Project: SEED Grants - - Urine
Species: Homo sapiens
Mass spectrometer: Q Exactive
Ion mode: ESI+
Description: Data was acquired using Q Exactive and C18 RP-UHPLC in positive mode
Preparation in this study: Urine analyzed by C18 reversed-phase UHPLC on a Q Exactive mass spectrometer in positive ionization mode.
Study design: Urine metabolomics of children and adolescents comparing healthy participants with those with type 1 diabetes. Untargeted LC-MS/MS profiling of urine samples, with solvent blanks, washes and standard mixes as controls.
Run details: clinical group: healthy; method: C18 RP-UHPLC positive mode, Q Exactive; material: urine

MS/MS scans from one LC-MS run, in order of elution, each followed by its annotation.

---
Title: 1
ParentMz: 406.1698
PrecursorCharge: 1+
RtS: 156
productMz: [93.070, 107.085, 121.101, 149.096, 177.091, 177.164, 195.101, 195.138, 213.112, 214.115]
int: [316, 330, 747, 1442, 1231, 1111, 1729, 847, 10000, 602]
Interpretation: C17H28NO10+; most likely C17H24O10 as [M+NH4]+. No structure assigned. Estimated probability 0.98.
Peak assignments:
- 121.101 = C9H13+
- 149.096 = C10H13O+
- 177.091 = C11H13O2+
- 177.164 = C13H21+
- 195.101 = C11H15O3+
- 195.138 = C12H19O2+
- 213.112 = C11H17O4+

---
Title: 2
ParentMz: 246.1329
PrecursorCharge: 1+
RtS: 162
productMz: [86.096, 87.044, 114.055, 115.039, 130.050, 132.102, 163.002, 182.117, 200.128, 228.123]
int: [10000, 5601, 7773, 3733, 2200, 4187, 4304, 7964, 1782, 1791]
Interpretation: C11H20NO5+; most likely C11H19NO5 as [M+H]+. No structure assigned. Likely class: Carboxylic acids and derivatives. Estimated probability 1.00.
Possible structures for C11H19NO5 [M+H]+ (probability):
- 2-(4-carboxybutanoylamino)-3-methylpentanoic acid, CCC(C)C(NC(=O)CCCC(=O)O)C(=O)O: 0.16
- something else: 0.84
Peak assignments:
- 86.096 = C5H12N+
- 87.044 = C4H7O2+
- 114.055 = C5H8NO2+
- 115.039 = C5H7O3+
- 130.050 = C5H8NO3+
- 132.102 = C6H14NO2+
- 182.117 = C10H16NO2+
- 200.128 = C10H18NO3+
- 228.123 = C11H18NO4+

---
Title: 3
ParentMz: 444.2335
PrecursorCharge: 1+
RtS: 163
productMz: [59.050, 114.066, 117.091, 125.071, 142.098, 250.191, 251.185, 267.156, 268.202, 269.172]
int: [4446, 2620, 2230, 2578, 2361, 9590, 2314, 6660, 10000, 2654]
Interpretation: C20H34N3O8+; most likely C20H33N3O8 as [M+H]+. No structure assigned. Estimated probability 0.93.
Possible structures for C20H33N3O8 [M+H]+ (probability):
- CCCCCCCC(=O)NC(COC1OC(C(=O)O)C(O)C(O)C1O)Cc1cnc[nH]1 (in silico): 0.13
- something else: 0.87
Peak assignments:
- 59.050 = C3H7O+
- 114.066 = C4H8N3O+
- 117.091 = C6H13O2+
- 125.071 = C6H9N2O+
- 142.098 = C6H12N3O+
- 250.191 = C14H24N3O+
- 251.185 = C12H27O5+
- 268.202 = C14H26N3O2+
- 269.172 = C13H23N3O3+•

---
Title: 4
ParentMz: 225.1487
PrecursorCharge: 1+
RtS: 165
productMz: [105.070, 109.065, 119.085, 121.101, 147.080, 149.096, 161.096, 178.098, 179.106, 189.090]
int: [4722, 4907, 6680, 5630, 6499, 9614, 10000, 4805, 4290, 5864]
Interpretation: The ion is C13H21O3+. Estimated probability 0.99.
Peak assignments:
- 105.070 = C8H9+
- 109.065 = C7H9O+
- 119.085 = C9H11+
- 121.101 = C9H13+
- 147.080 = C10H11O+
- 149.096 = C10H13O+
- 161.096 = C11H13O+
- 178.098 = C11H14O2+•
- 179.106 = C11H15O2+

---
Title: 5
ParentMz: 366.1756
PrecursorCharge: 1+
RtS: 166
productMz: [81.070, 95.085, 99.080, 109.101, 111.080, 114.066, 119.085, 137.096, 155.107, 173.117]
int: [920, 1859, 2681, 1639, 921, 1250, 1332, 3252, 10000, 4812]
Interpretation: C15H28NO9+; most likely C15H24O9 as [M+NH4]+. No structure assigned. Estimated probability 0.97.
Peak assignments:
- 81.070 = C6H9+
- 95.085 = C7H11+
- 99.080 = C6H11O+
- 109.101 = C8H13+
- 111.080 = C7H11O+
- 119.085 = C9H11+
- 137.096 = C9H13O+
- 155.107 = C9H15O2+
- 173.117 = C9H17O3+

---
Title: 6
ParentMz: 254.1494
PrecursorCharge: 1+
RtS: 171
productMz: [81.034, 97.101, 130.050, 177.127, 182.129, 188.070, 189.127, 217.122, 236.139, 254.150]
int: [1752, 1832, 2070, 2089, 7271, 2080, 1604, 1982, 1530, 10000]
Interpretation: Ion C12H20N3O3+; neutral C12H19N3O3, RDBE 5; structure open.
Peak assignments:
- 81.034 = C5H5O+
- 97.101 = C7H13+
- 130.050 = C5H8NO3+
- 182.129 = C9H16N3O+
- 189.127 = C11H15N3+•
- 236.139 = C12H18N3O2+
- 254.150 = C12H20N3O3+ (precursor)

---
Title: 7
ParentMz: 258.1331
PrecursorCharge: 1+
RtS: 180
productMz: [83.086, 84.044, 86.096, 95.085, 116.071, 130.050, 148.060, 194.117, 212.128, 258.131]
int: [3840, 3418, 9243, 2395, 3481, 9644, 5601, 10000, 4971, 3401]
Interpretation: C12H20NO5+; most likely C12H19NO5 as [M+H]+. No structure assigned. Likely class: Carboxylic acids and derivatives. Estimated probability 0.98.
Possible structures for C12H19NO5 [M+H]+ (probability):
- 2-[[(E)-hept-2-enoyl]amino]pentanedioic acid, CCCCC=CC(=O)NC(CCC(=O)O)C(=O)O: 0.18
- CCC(C)C(NC(=O)CC=CCC(=O)O)C(=O)O (in silico): 0.03
- something else: 0.79
Peak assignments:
- 83.086 = C6H11+
- 84.044 = C4H6NO+
- 86.096 = C5H12N+
- 95.085 = C7H11+
- 116.071 = C5H10NO2+
- 130.050 = C5H8NO3+
- 148.060 = C5H10NO4+
- 194.117 = C11H16NO2+
- 212.128 = C11H18NO3+
- 258.131 = C12H20NO5+ (precursor)

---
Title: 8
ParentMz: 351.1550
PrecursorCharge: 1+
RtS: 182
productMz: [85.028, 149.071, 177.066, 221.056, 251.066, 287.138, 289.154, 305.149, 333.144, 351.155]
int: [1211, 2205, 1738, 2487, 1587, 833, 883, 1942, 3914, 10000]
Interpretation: The ion is C17H23N2O6+. Estimated probability 0.98.
Peak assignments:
- 85.028 = C4H5O2+
- 149.071 = C8H9N2O+
- 177.066 = C9H9N2O2+
- 221.056 = C10H9N2O4+
- 251.066 = C11H11N2O5+
- 287.138 = C16H19N2O3+
- 289.154 = C16H21N2O3+
- 305.149 = C16H21N2O4+
- 333.144 = C17H21N2O5+
- 351.155 = C17H23N2O6+ (precursor)
